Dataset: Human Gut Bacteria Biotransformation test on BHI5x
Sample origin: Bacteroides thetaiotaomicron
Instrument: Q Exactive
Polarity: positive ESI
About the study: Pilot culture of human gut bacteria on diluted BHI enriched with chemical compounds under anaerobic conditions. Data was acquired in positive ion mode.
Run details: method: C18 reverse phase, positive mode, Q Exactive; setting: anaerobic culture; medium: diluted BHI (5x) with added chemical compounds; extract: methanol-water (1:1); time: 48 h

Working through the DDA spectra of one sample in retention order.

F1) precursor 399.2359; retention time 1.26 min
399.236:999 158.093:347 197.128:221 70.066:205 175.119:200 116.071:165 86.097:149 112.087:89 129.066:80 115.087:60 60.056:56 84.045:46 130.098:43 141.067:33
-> Likely formula C17H30N6O5 ([M+H]+, ion C17H31N6O5+).
Annotated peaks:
m/z 70.066 C4H8N+
m/z 84.045 C4H6NO+
m/z 86.097 C5H12N+
m/z 112.087 C5H10N3+
m/z 115.087 C5H11N2O+
m/z 116.071 C5H10NO2+
m/z 129.066 C5H9N2O2+
m/z 130.098 C5H12N3O+
m/z 141.067 C6H9N2O2+
m/z 158.093 C6H12N3O2+
m/z 175.119 C6H15N4O2+
m/z 197.128 C10H17N2O2+
m/z 399.236 precursor
Candidates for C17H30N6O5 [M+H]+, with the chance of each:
CC(C)CC(NC(=O)C1CCC(=O)N1)C(=O)NC(CCCN=C(N)N)C(=O)O (45%)
Pyroglutamylisoleucylarginine, CCC(C)C(NC(=O)C1CCC(=O)N1)C(=O)NC(CCCN=C(N)N)C(=O)O (12%)
none of these (43%)

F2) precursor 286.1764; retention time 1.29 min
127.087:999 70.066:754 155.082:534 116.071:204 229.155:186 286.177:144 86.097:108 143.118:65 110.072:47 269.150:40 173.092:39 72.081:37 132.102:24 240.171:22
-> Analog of diprotin A (CCC(C)C(N)C(=O)N1CCCC1C(=O)NC(C(=O)O)C(C)CC); mass difference -56.0626, -C4H8. Ion C13H24N3O4+, neutral C13H23N3O4. The link is tentative.
Annotated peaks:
m/z 70.066 C4H8N+
m/z 72.081 C4H10N+
m/z 86.097 C5H12N+
m/z 116.071 C5H10NO2+ loss of C8H14N2O2
m/z 127.087 C6H11N2O+ loss of C7H13NO3
m/z 132.102 C6H14NO2+ loss of C7H10N2O2
m/z 155.082 C7H11N2O2+ loss of C6H13NO2
m/z 173.092 C7H13N2O3+ loss of C6H11NO
m/z 229.155 C11H21N2O3+ loss of C2H3NO
m/z 286.177 precursor

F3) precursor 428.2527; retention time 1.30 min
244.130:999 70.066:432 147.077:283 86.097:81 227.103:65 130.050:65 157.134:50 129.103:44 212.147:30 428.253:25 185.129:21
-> Likely formula C19H33N5O6 ([M+H]+, ion C19H34N5O6+).
Annotated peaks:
m/z 70.066 C4H8N+
m/z 86.097 C5H12N+
m/z 129.103 C6H13N2O+
m/z 130.050 C5H8NO3+
m/z 147.077 C5H11N2O3+
m/z 157.134 C8H17N2O+
m/z 227.103 C10H15N2O4+
m/z 244.130 C10H18N3O4+ loss of C9H16N2O2
m/z 428.253 precursor
Candidates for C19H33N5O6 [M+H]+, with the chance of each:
CCC(C)C(NC(=O)C(C)N)C(=O)N1CCCC1C(=O)NC(CCC(N)=O)C(=O)O (in silico) (10%)
CC(C)CC(NC(=O)C(C)N)C(=O)N1CCCC1C(=O)NC(CCC(N)=O)C(=O)O (in silico) (7%)
none of these (83%)

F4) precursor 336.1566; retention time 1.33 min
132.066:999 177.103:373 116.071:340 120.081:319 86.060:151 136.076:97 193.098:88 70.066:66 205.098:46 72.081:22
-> Likely formula C16H21N3O5 ([M+H]+, ion C16H22N3O5+). Likely class: Carboxylic acids and derivatives.
Annotated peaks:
m/z 70.066 C4H8N+
m/z 86.060 C4H8NO+
m/z 116.071 C5H10NO2+
m/z 120.081 C8H10N+
m/z 132.066 C5H10NO3+
m/z 136.076 C8H10NO+
m/z 177.103 C10H13N2O+ loss of C6H9NO4
m/z 193.098 C10H13N2O2+ loss of C6H9NO3
m/z 205.098 C11H13N2O2+ loss of C5H9NO3
Candidates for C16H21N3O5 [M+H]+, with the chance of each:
NCC(=O)NC(Cc1ccccc1)C(=O)N1CC(O)CC1C(=O)O (in silico) (13%)
NC(Cc1ccccc1)C(=O)NCC(=O)N1CC(O)CC1C(=O)O (in silico) (8%)
none of these (79%)

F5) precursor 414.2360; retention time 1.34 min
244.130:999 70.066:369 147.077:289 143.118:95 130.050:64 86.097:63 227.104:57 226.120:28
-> Likely formula C18H31N5O6 ([M+H]+, ion C18H32N5O6+).
Annotated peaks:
m/z 70.066 C4H8N+
m/z 86.097 C5H12N+
m/z 130.050 C5H8NO3+
m/z 143.118 C7H15N2O+
m/z 147.077 C5H11N2O3+
m/z 227.104 C10H15N2O4+ loss of C8H17N3O2
m/z 244.130 C10H18N3O4+ loss of C8H14N2O2
Candidates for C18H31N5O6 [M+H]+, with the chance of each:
CC(C)CC(NC(=O)CN)C(=O)N1CCCC1C(=O)NC(CCC(N)=O)C(=O)O (in silico) (6%)
CCC(C)C(NC(=O)CN)C(=O)N1CCCC1C(=O)NC(CCC(N)=O)C(=O)O (in silico) (5%)
none of these (89%)

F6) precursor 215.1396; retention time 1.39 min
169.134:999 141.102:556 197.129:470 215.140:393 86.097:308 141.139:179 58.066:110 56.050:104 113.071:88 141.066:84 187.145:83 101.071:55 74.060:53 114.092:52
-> Composition C10H19N2O3+; not identified further.
Annotated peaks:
m/z 56.050 C3H6N+ loss of C7H13NO3
m/z 58.066 C3H8N+ loss of C7H11NO3
m/z 74.060 C3H8NO+ loss of C7H11NO2
m/z 86.097 C5H12N+ loss of C5H7NO3
m/z 101.071 C4H9N2O+ loss of C6H10O2
m/z 113.071 C5H9N2O+ loss of C5H10O2
m/z 114.092 C6H12NO+ loss of C4H7NO2
m/z 141.066 C6H9N2O2+ loss of C4H10O
m/z 141.102 C7H13N2O+ loss of C3H6O2
m/z 141.139 C8H17N2+ loss of C2H2O3
m/z 169.134 C9H17N2O+ loss of CH2O2
m/z 187.145 C9H19N2O2+ loss of CO
m/z 197.129 C10H17N2O2+ loss of H2O
m/z 215.140 precursor

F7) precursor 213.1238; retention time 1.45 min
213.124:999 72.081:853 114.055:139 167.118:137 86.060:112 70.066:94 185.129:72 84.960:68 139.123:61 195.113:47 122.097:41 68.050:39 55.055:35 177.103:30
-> Likely formula C10H16N2O3 ([M+H]+, ion C10H17N2O3+). Likely class: Carboxylic acids and derivatives.
Annotated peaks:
m/z 55.055 C4H7+ loss of C6H10N2O3
m/z 68.050 C4H6N+ loss of C6H11NO3
m/z 70.066 C4H8N+ loss of C6H9NO3
m/z 72.081 C4H10N+ loss of C6H7NO3
m/z 86.060 C4H8NO+ loss of C6H9NO2
m/z 114.055 C5H8NO2+ loss of C5H9NO
m/z 122.097 C8H12N+ loss of C2H5NO3
m/z 139.123 C8H15N2+ loss of C2H2O3
m/z 167.118 C9H15N2O+ loss of CH2O2
m/z 185.129 C9H17N2O2+ loss of CO
m/z 195.113 C10H15N2O2+ loss of H2O
m/z 213.124 precursor
Candidates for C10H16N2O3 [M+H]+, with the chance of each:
CC(C)C1NC(=O)C2CC(O)CN2C1=O (24%)
CC(C)C1NC(=O)C2C(O)CCN2C1=O (9%)
CC(C)C1N=C(O)C2CCC(O)N2C1=O (in silico) (5%)
none of these (62%)

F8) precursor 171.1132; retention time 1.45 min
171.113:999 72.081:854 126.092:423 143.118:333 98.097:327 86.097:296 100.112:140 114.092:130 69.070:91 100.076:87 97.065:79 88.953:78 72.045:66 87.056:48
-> Composition C8H15N2O2+; not identified further.
Annotated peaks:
m/z 69.070 C5H9+ loss of C3H6N2O2
m/z 72.045 C3H6NO+ loss of C5H9NO
m/z 72.081 C4H10N+ loss of C4H5NO2
m/z 86.097 C5H12N+ loss of C3H3NO2
m/z 87.056 C3H7N2O+ loss of C5H8O
m/z 97.065 C6H9O+ loss of C2H6N2O
m/z 98.097 C6H12N+ loss of C2H3NO2
m/z 100.076 C5H10NO+ loss of C3H5NO
m/z 100.112 C6H14N+ loss of C2HNO2
m/z 114.092 C6H12NO+ loss of C2H3NO
m/z 126.092 C7H12NO+ loss of CH3NO
m/z 143.118 C7H15N2O+ loss of CO
m/z 171.113 precursor

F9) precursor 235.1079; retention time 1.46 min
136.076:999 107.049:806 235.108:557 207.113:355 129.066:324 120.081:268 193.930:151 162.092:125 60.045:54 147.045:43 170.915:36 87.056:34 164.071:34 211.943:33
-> Composition C12H15N2O3+; not identified further.
Annotated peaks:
m/z 60.045 C2H6NO+ loss of C10H9NO2
m/z 107.049 C7H7O+ loss of C5H8N2O2
m/z 120.081 C8H10N+ loss of C4H5NO3
m/z 129.066 C5H9N2O2+ loss of C7H6O
m/z 136.076 C8H10NO+ loss of C4H5NO2
m/z 162.092 C10H12NO+ loss of C2H3NO2
m/z 207.113 C11H15N2O2+ loss of CO
m/z 235.108 precursor

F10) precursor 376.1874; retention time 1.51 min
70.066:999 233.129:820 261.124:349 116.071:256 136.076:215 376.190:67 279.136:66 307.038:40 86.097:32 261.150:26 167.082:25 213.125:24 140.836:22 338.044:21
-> Likely formula C19H25N3O5 ([M+H]+, ion C19H26N3O5+).
Annotated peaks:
m/z 70.066 C4H8N+
m/z 116.071 C5H10NO2+
m/z 136.076 C8H10NO+
m/z 233.129 C13H17N2O2+ loss of C6H9NO3
m/z 261.124 C14H17N2O3+ loss of C5H9NO2
m/z 376.190 precursor
Candidates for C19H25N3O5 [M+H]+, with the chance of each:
Pro-Tyr-Pro, O=C(NC(Cc1ccc(O)cc1)C(=O)N1CCCC1C(=O)O)C1CCCN1 (46%)
Tyr-Pro-Pro, NC(Cc1ccc(O)cc1)C(=O)N1CCCC1C(=O)N1CCCC1C(=O)O (6%)
none of these (48%)

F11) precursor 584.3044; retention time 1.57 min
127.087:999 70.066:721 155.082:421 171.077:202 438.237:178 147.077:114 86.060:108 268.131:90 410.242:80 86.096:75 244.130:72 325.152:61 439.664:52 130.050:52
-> Likely formula C25H41N7O9 ([M+H]+, ion C25H42N7O9+). Likely class: Polypeptides.
Annotated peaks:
m/z 70.066 C4H8N+
m/z 86.060 C4H8NO+
m/z 86.096 C5H12N+
m/z 127.087 C6H11N2O+
m/z 130.050 C5H8NO3+
m/z 147.077 C5H11N2O3+
m/z 155.082 C7H11N2O2+
m/z 171.077 C7H11N2O3+
m/z 244.130 C10H18N3O4+
m/z 410.242 C19H32N5O5+ loss of C6H10N2O4
m/z 438.237 C22H34N2O7+•
Candidates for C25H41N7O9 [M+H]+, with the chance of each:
CC(C)CC(NC(=O)CNC(=O)C1CC(O)CN1C(=O)C1CCCN1C(=O)CN)C(=O)NC(CCC(N)=O)C(=O)O (in silico) (8%)
CCC(C)C(NC(=O)CNC(=O)C1CC(O)CN1C(=O)C1CCCN1C(=O)CN)C(=O)NC(CCC(N)=O)C(=O)O (in silico) (4%)
none of these (88%)

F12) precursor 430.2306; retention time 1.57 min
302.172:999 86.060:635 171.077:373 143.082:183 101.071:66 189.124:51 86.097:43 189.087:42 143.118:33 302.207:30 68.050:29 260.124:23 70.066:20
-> Likely formula C18H31N5O7 ([M+H]+, ion C18H32N5O7+). Likely class: Carboxylic acids and derivatives.
Annotated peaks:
m/z 86.060 C4H8NO+
m/z 86.097 C5H12N+
m/z 101.071 C4H9N2O+
m/z 143.082 C6H11N2O2+
m/z 171.077 C7H11N2O3+
m/z 189.087 C7H13N2O4+
m/z 189.124 C8H17N2O3+
m/z 302.172 C13H24N3O5+ loss of C5H8N2O2

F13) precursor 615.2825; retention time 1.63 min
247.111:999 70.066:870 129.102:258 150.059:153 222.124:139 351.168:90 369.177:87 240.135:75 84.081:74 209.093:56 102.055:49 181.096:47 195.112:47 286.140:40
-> Likely formula C26H42N6O9S ([M+H]+, ion C26H43N6O9S+).
Annotated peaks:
m/z 70.066 C4H8N+
m/z 84.081 C5H10N+
m/z 102.055 C4H8NO2+
m/z 129.102 C6H13N2O+
m/z 150.059 C5H12NO2S+
m/z 209.093 C10H13N2O3+
m/z 222.124 C11H16N3O2+
m/z 240.135 C11H18N3O3+
m/z 286.140 C12H20N3O5+
Candidates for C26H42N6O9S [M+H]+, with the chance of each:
CSCCC(NC(=O)C1CCCN1C(=O)C(CCC(=O)O)NC(=O)C(CCCCN)NC(=O)C1CCC(=O)N1)C(=O)O (in silico) (21%)
none of these (79%)

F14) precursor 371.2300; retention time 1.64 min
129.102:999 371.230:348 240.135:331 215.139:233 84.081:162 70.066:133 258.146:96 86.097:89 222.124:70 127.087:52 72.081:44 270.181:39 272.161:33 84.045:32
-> Composition C17H31N4O5+; not identified further.
Annotated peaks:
m/z 70.066 C4H8N+
m/z 72.081 C4H10N+
m/z 84.081 C5H10N+
m/z 86.097 C5H12N+
m/z 127.087 C6H11N2O+
m/z 129.102 C6H13N2O+
m/z 215.139 C10H19N2O3+ loss of C7H12N2O2
m/z 222.124 C11H16N3O2+ loss of C6H15NO3
m/z 240.135 C11H18N3O3+ loss of C6H13NO2
m/z 258.146 C11H20N3O4+ loss of C6H11NO
m/z 371.230 precursor

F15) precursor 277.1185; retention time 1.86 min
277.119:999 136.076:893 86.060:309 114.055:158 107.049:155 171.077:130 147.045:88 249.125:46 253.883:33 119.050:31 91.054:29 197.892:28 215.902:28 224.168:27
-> Composition C14H17N2O4+; not identified further.
Annotated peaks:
m/z 86.060 C4H8NO+ loss of C10H9NO3
m/z 107.049 C7H7O+ loss of C7H10N2O3
m/z 114.055 C5H8NO2+ loss of C9H9NO2
m/z 136.076 C8H10NO+ loss of C6H7NO3
m/z 147.045 C9H7O2+ loss of C5H10N2O2
m/z 171.077 C7H11N2O3+ loss of C7H6O
m/z 277.119 precursor

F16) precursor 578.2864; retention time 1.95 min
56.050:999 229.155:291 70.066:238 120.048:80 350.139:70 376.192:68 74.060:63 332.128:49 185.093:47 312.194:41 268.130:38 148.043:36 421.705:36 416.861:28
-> Likely formula C24H43N5O9S ([M+H]+, ion C24H44N5O9S+).
Annotated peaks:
m/z 56.050 C3H6N+
m/z 70.066 C4H8N+
m/z 74.060 C3H8NO+
m/z 120.048 C4H10NOS+
m/z 185.093 C8H13N2O3+
m/z 229.155 C11H21N2O3+
m/z 332.128 C13H22N3O5S+
m/z 350.139 C13H24N3O6S+
Candidates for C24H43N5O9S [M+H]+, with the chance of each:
CC(C)CC(NC(=O)C1CCCN1C(=O)C(CCS(C)=O)NC(=O)C(NC(=O)C(N)C(C)O)C(C)O)C(=O)O (in silico) (10%)
CCC(C)C(NC(=O)C1CCCN1C(=O)C(CCS(C)=O)NC(=O)C(NC(=O)C(N)C(C)O)C(C)O)C(=O)O (in silico) (3%)
none of these (87%)

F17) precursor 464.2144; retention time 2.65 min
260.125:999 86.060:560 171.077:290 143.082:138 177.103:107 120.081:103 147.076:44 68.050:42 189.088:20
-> Likely formula C21H29N5O7 ([M+H]+, ion C21H30N5O7+).
Annotated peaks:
m/z 68.050 C4H6N+
m/z 86.060 C4H8NO+
m/z 120.081 C8H10N+
m/z 143.082 C6H11N2O2+
m/z 147.076 C5H11N2O3+
m/z 171.077 C7H11N2O3+
m/z 177.103 C10H13N2O+
m/z 260.125 C10H18N3O5+
Candidates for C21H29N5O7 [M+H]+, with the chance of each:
CC(NC(=O)CNC(=O)C1CC(O)CN1C(=O)C(Cc1ccccc1)NC(=O)CN)C(=O)O (in silico) (22%)
none of these (78%)

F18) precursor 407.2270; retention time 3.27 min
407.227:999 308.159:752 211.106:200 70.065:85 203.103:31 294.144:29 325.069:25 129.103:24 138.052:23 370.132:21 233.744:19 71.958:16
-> Likely formula C18H32N4O5 ([M+Na]+, ion C18H32N4NaO5+).
Annotated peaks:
m/z 70.065 C4H8N+
m/z 203.103 C8H15N2O4+
m/z 211.106 C8H16N2NaO3+ loss of C10H16N2O2
m/z 308.159 C13H23N3NaO4+ loss of C5H9NO
m/z 407.227 precursor
Candidates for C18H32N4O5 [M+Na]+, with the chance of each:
CCC(C)C(N)C(=O)NCC(=O)N1CCCC1C(=O)NC(C(=O)O)C(C)C (in silico) (12%)
CC(C)CC(N)C(=O)NCC(=O)N1CCCC1C(=O)NC(C(=O)O)C(C)C (in silico) (12%)
none of these (76%)

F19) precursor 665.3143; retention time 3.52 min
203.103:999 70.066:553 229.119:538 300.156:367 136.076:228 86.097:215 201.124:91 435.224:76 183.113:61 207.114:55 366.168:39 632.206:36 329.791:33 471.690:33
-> Likely formula C30H44N6O11 ([M+H]+, ion C30H45N6O11+).
Annotated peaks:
m/z 70.066 C4H8N+
m/z 86.097 C5H12N+
m/z 136.076 C8H10NO+
m/z 183.113 C9H15N2O2+
m/z 201.124 C9H17N2O3+
m/z 203.103 C8H15N2O4+
m/z 207.114 C11H15N2O2+
m/z 229.119 C10H17N2O4+
m/z 300.156 C13H22N3O5+
Candidates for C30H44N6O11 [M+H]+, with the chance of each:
CC(C)CC(N)C(=O)NC(CC(=O)O)C(=O)NC(C)C(=O)NC(Cc1ccc(O)cc1)C(=O)N1CCCC1C(=O)NC(CO)C(=O)O (in silico) (14%)
none of these (86%)

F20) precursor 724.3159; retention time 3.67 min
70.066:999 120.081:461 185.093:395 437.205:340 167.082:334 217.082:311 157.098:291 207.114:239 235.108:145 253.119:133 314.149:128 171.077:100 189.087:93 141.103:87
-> Likely formula C31H45N7O13 ([M+H]+, ion C31H46N7O13+).
Annotated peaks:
m/z 70.066 C4H8N+
m/z 120.081 C8H10N+
m/z 141.103 C7H13N2O+
m/z 157.098 C7H13N2O2+
m/z 167.082 C8H11N2O2+
m/z 171.077 C7H11N2O3+
m/z 185.093 C8H13N2O3+
m/z 189.087 C7H13N2O4+
m/z 207.114 C11H15N2O2+
m/z 217.082 C8H13N2O5+
m/z 235.108 C12H15N2O3+
m/z 253.119 C12H17N2O4+
m/z 314.149 C15H18N6O2+•
m/z 437.205 C20H29N4O7+
Candidates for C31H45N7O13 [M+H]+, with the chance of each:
CC(NC(=O)C(CC(=O)O)NC(=O)C(N)C(C)O)C(=O)N1CCCC1C(=O)NC(CO)C(=O)NC(Cc1ccccc1)C(=O)NC(CO)C(=O)O (in silico) (20%)
none of these (80%)

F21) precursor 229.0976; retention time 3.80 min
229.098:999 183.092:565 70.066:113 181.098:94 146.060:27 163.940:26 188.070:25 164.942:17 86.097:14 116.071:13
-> Tentative composition C13H13N2O2+.
Annotated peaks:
m/z 70.066 C4H8N+ loss of C9H5NO2
m/z 146.060 C9H8NO+ loss of C4H5NO
m/z 183.092 C12H11N2+ loss of CH2O2
m/z 188.070 C11H10NO2+ loss of C2H3N
m/z 229.098 precursor
Candidates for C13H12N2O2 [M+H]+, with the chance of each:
CC1=NC(C(=O)O)Cc2c1[nH]c1ccccc21 (32%)
none of these (68%)

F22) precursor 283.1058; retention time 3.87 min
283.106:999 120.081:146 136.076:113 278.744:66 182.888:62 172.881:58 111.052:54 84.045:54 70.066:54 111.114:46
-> cyclo(tyrosyl-prolyl), O=C1NC(Cc2ccc(O)cc2)C(=O)N2CCCC12 or a close isomer (C14H16N2O3, [M+Na]+). Another ion of the same compound would help confirm this.
Annotated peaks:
m/z 70.066 C4H8N+
m/z 84.045 C4H6NO+ loss of C10H10NNaO2
m/z 111.052 C3H8N2NaO+ loss of C11H8O2
m/z 120.081 C8H10N+ loss of C6H6NNaO3
m/z 136.076 C8H10NO+ loss of C6H6NNaO2
m/z 283.106 precursor

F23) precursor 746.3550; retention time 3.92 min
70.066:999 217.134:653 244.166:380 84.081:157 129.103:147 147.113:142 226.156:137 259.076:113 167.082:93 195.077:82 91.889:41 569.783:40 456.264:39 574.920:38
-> Likely formula C35H51N7O9S ([M+H]+, ion C35H52N7O9S+). Likely class: Polypeptides.
Annotated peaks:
m/z 70.066 C4H8N+
m/z 84.081 C5H10N+
m/z 129.103 C6H13N2O+
m/z 147.113 C6H15N2O2+
m/z 167.082 C8H11N2O2+
m/z 195.077 C9H11N2O3+
m/z 217.134 C13H17N2O+
m/z 226.156 C11H20N3O2+
m/z 244.166 C11H22N3O3+
Candidates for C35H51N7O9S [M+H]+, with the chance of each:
CS(=O)CCC(NC(=O)C1CCC(=O)N1)C(=O)N1CCCC1C(=O)NC(Cc1ccccc1)C(=O)N1CCCC1C(=O)NC(CCCCN)C(=O)O (in silico) (20%)
none of these (80%)

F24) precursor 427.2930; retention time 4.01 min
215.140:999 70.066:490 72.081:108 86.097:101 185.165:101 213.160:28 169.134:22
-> Likely formula C21H38N4O5 ([M+H]+, ion C21H39N4O5+). Likely class: Polypeptides.
Annotated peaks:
m/z 70.066 C4H8N+
m/z 72.081 C4H10N+
m/z 86.097 C5H12N+
m/z 185.165 C10H21N2O+
m/z 215.140 C10H19N2O3+
Candidates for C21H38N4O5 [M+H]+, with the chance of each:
CC(C)CC(NC(=O)C(N)C(C)C)C(=O)N1CCCC1C(=O)NC(C(=O)O)C(C)C (15%)
CCC(C)C(NC(=O)C(N)C(C)C)C(=O)N1CCCC1C(=O)NC(C(=O)O)C(C)C (in silico) (7%)
none of these (78%)

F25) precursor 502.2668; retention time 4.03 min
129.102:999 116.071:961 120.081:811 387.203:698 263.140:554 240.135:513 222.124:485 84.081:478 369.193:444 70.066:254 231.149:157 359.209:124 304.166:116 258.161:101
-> Likely formula C25H35N5O6 ([M+H]+, ion C25H36N5O6+).
Annotated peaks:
m/z 70.066 C4H8N+
m/z 84.081 C5H10N+
m/z 116.071 C5H10NO2+
m/z 120.081 C8H10N+
m/z 129.102 C6H13N2O+
m/z 222.124 C11H16N3O2+
m/z 231.149 C14H19N2O+
m/z 240.135 C11H18N3O3+
m/z 258.161 C15H20N3O+
m/z 263.140 C14H19N2O3+
m/z 304.166 C16H22N3O3+ loss of C9H14N2O3
m/z 359.209 C19H27N4O3+ loss of C6H9NO3
m/z 369.193 C20H25N4O3+ loss of C5H11NO3
m/z 387.203 C20H27N4O4+ loss of C5H9NO2
Candidates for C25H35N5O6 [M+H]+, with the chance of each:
NCCCCC(NC(=O)C1CCC(=O)N1)C(=O)NC(Cc1ccccc1)C(=O)N1CCCC1C(=O)O (in silico) (20%)
none of these (80%)

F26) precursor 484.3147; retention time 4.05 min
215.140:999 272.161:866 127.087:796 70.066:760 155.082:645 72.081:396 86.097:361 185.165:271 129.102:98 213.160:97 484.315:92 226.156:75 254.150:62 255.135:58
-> Likely formula C23H41N5O6 ([M+H]+, ion C23H42N5O6+). Likely class: Polypeptides.
Annotated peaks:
m/z 70.066 C4H8N+
m/z 72.081 C4H10N+
m/z 86.097 C5H12N+
m/z 127.087 C6H11N2O+
m/z 129.102 C6H13N2O+
m/z 155.082 C7H11N2O2+
m/z 185.165 C10H21N2O+
m/z 213.160 C11H21N2O2+
m/z 215.140 C10H19N2O3+
m/z 226.156 C11H20N3O2+
m/z 254.150 C12H20N3O3+
m/z 255.135 C12H19N2O4+
m/z 272.161 C12H22N3O4+
m/z 484.315 precursor
Candidates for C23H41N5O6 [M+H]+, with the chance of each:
CC(C)CC(NC(=O)C(N)C(C)C)C(=O)NCC(=O)N1CCCC1C(=O)NC(C(=O)O)C(C)C (47%)
CCC(C)C(NC(=O)C(N)C(C)C)C(=O)NCC(=O)N1CCCC1C(=O)NC(C(=O)O)C(C)C (in silico) (4%)
CCC(C)C(N)C(=O)NC(C(=O)NCC(=O)N1CCCC1C(=O)NC(C(=O)O)C(C)C)C(C)C (in silico) (4%)
none of these (45%)

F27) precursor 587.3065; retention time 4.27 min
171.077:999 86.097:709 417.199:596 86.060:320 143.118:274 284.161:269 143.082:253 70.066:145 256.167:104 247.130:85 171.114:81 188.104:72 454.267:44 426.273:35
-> Likely formula C25H42N6O10 ([M+H]+, ion C25H43N6O10+).
Annotated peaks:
m/z 70.066 C4H8N+
m/z 86.060 C4H8NO+
m/z 86.097 C5H12N+
m/z 143.082 C6H11N2O2+
m/z 143.118 C7H15N2O+
m/z 171.077 C7H11N2O3+
m/z 171.114 C8H15N2O2+
m/z 188.104 C7H14N3O3+
m/z 284.161 C13H22N3O4+
m/z 417.199 C17H29N4O8+ loss of C8H14N2O2
Candidates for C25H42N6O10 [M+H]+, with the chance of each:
CCC(C)C(NC(=O)CNC(=O)C1CC(O)CN1C(=O)C(NC(=O)CN)C(C)CC)C(=O)NC(CC(=O)O)C(=O)O (in silico) (10%)
none of these (90%)

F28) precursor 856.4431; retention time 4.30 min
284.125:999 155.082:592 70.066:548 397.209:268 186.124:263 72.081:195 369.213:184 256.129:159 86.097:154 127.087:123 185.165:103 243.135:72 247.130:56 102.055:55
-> Likely formula C37H61N9O14 ([M+H]+, ion C37H62N9O14+).
Annotated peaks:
m/z 70.066 C4H8N+
m/z 72.081 C4H10N+
m/z 86.097 C5H12N+
m/z 102.055 C4H8NO2+
m/z 127.087 C6H11N2O+
m/z 155.082 C7H11N2O2+
m/z 185.165 C10H21N2O+
m/z 186.124 C8H16N3O2+
m/z 256.129 C11H18N3O4+
m/z 284.125 C12H18N3O5+
m/z 369.213 C16H33O9+

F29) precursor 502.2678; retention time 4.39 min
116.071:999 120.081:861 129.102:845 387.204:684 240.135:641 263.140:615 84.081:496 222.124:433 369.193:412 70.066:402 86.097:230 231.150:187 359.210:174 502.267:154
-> Likely formula C25H35N5O6 ([M+H]+, ion C25H36N5O6+).
Annotated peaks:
m/z 70.066 C4H8N+
m/z 84.081 C5H10N+
m/z 86.097 C5H12N+
m/z 116.071 C5H10NO2+
m/z 120.081 C8H10N+
m/z 129.102 C6H13N2O+
m/z 222.124 C11H16N3O2+
m/z 231.150 C14H19N2O+
m/z 240.135 C11H18N3O3+
m/z 263.140 C14H19N2O3+
m/z 369.193 C20H25N4O3+ loss of C5H11NO3
m/z 387.204 C20H27N4O4+ loss of C5H9NO2
m/z 502.267 precursor
Candidates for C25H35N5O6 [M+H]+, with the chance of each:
NCCCCC(NC(=O)C1CCC(=O)N1)C(=O)NC(Cc1ccccc1)C(=O)N1CCCC1C(=O)O (in silico) (20%)
none of these (80%)

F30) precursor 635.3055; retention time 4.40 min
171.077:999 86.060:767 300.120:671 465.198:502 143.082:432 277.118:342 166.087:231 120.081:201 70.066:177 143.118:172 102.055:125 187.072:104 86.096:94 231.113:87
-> Likely formula C29H42N6O10 ([M+H]+, ion C29H43N6O10+). Likely class: Carboxylic acids and derivatives.
Annotated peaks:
m/z 70.066 C4H8N+
m/z 86.060 C4H8NO+
m/z 86.096 C5H12N+
m/z 102.055 C4H8NO2+
m/z 120.081 C8H10N+
m/z 143.082 C6H11N2O2+
m/z 143.118 C7H15N2O+
m/z 166.087 C9H12NO2+
m/z 171.077 C7H11N2O3+
m/z 187.072 C7H11N2O4+
m/z 231.113 C13H15N2O2+
m/z 277.118 C14H17N2O4+
m/z 300.120 C12H18N3O6+
m/z 465.198 C21H29N4O8+ loss of C8H14N2O2
Candidates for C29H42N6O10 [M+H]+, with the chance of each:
CCC(C)C(NC(=O)CN)C(=O)N1CC(O)CC1C(=O)NCC(=O)NC(CCC(=O)O)C(=O)NC(Cc1ccccc1)C(=O)O (in silico) (13%)
CC(C)CC(NC(=O)CN)C(=O)N1CC(O)CC1C(=O)NCC(=O)NC(CCC(=O)O)C(=O)NC(Cc1ccccc1)C(=O)O (in silico) (6%)
none of these (81%)
